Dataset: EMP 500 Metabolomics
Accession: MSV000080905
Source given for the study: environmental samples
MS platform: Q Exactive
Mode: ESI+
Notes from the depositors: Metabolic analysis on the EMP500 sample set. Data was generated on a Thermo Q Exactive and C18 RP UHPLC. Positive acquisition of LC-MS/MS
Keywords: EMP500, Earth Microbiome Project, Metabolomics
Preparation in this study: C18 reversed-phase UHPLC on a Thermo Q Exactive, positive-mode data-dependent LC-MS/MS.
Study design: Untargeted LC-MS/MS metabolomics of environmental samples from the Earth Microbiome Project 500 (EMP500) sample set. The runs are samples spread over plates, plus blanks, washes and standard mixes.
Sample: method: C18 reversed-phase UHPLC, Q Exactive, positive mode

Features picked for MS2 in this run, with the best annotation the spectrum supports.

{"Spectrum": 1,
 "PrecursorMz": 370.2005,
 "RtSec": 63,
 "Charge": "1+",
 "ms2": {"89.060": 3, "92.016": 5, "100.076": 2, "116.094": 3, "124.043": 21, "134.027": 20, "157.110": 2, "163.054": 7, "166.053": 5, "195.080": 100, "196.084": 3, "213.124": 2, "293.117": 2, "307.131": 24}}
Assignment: Unassigned.

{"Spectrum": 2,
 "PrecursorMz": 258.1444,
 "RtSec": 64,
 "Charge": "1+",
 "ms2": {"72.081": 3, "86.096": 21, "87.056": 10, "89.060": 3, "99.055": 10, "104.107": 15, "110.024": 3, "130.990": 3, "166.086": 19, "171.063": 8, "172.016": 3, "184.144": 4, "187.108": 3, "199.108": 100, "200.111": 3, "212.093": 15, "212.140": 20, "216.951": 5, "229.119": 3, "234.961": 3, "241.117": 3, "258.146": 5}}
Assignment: Likely formula C11H19N3O4 ([M+H]+, ion C11H20N3O4+).
Peak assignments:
  86.096 C5H12N+
  87.056 C3H7N2O+
  99.055 C4H7N2O+
  104.107 C5H14NO+
  166.086 C9H12NO2+ (loss of C2H8N2O2)
  199.108 C9H15N2O3+ (loss of C2H5NO)
  212.093 C10H14NO4+ (loss of CH6N2)
  212.140 C10H18N3O2+ (loss of CH2O2)
  258.146 precursor

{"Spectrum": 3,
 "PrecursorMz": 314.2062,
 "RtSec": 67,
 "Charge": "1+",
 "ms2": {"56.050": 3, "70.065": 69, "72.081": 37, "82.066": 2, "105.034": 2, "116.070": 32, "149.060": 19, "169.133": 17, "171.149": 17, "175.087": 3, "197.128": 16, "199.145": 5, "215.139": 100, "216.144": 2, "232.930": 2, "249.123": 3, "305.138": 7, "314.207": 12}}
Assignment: Likely formula C15H27N3O4 ([M+H]+, ion C15H28N3O4+).
Candidates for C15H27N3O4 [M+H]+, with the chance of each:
  Val-Pro-Val, CC(C)C(N)C(=O)N1CCCC1C(=O)NC(C(=O)O)C(C)C 22%
  Pro-Val-Val, CC(C)C(NC(=O)C(NC(=O)C1CCCN1)C(C)C)C(=O)O 8%
  Val-Val-Pro, CC(C)C(N)C(=O)NC(C(=O)N1CCCC1C(=O)O)C(C)C 6%
  something else 64%
Peak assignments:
  70.065 C4H8N+
  72.081 C4H10N+
  116.070 C5H10NO2+
  149.060 C9H9O2+
  169.133 C9H17N2O+
  171.149 C9H19N2O+
  197.128 C10H17N2O2+
  199.145 C10H19N2O2+
  215.139 C10H19N2O3+ (loss of C5H9NO)
  314.207 precursor

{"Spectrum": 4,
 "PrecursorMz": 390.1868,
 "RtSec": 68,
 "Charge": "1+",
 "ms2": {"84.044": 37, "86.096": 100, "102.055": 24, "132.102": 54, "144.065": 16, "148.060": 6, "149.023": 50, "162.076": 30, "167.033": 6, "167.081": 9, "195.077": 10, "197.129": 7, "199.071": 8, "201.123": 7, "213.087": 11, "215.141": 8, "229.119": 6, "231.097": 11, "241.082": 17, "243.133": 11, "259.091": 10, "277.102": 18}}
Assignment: Likely formula C16H27N3O8 ([M+H]+, ion C16H28N3O8+).
Peak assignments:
  84.044 C4H6NO+
  86.096 C5H12N+
  102.055 C4H8NO2+
  132.102 C6H14NO2+
  144.065 C6H10NO3+
  148.060 C5H10NO4+
  149.023 C8H5O3+
  162.076 C6H12NO4+
  167.033 C8H7O4+
  167.081 C8H11N2O2+
  195.077 C9H11N2O3+
  197.129 C10H17N2O2+
  199.071 C8H11N2O4+
  201.123 C9H17N2O3+
  213.087 C9H13N2O4+
  229.119 C10H17N2O4+
  231.097 C9H15N2O5+
  241.082 C10H13N2O5+
  243.133 C11H19N2O4+
  259.091 C10H15N2O6+
  277.102 C10H17N2O7+

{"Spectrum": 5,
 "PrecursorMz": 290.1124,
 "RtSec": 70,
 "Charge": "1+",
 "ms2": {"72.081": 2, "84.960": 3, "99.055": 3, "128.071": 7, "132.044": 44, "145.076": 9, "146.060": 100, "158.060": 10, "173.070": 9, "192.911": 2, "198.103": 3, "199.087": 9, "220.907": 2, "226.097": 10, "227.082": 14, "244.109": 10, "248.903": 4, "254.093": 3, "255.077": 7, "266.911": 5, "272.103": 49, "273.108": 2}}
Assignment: Likely formula C14H15N3O4 ([M+H]+, ion C14H16N3O4+).
Candidates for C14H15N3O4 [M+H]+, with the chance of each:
  O=C1NC(CO)C(=O)N2C1CC1(O)c3ccccc3NC21 16%
  CC1NC(=O)C2(O)CC3(O)c4ccccc4NC3N2C1=O (in silico) 3%
  CC1NC(=O)C2CC3(O)c4ccccc4NC3ON2C1=O (in silico) 3%
  something else 78%
Peak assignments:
  128.071 C6H10NO2+
  132.044 C8H6NO+
  145.076 C9H9N2+
  146.060 C9H8NO+
  158.060 C10H8NO+
  173.070 C10H9N2O+
  199.087 C12H11N2O+ (loss of C2H5NO3)
  226.097 C13H12N3O+ (loss of CH2O2 + H2O)
  227.082 C13H11N2O2+ (loss of CH5NO2)
  244.109 C13H14N3O2+ (loss of CH2O2)
  255.077 C14H11N2O3+ (loss of H2O + NH3)
  272.103 C14H14N3O3+ (loss of H2O)
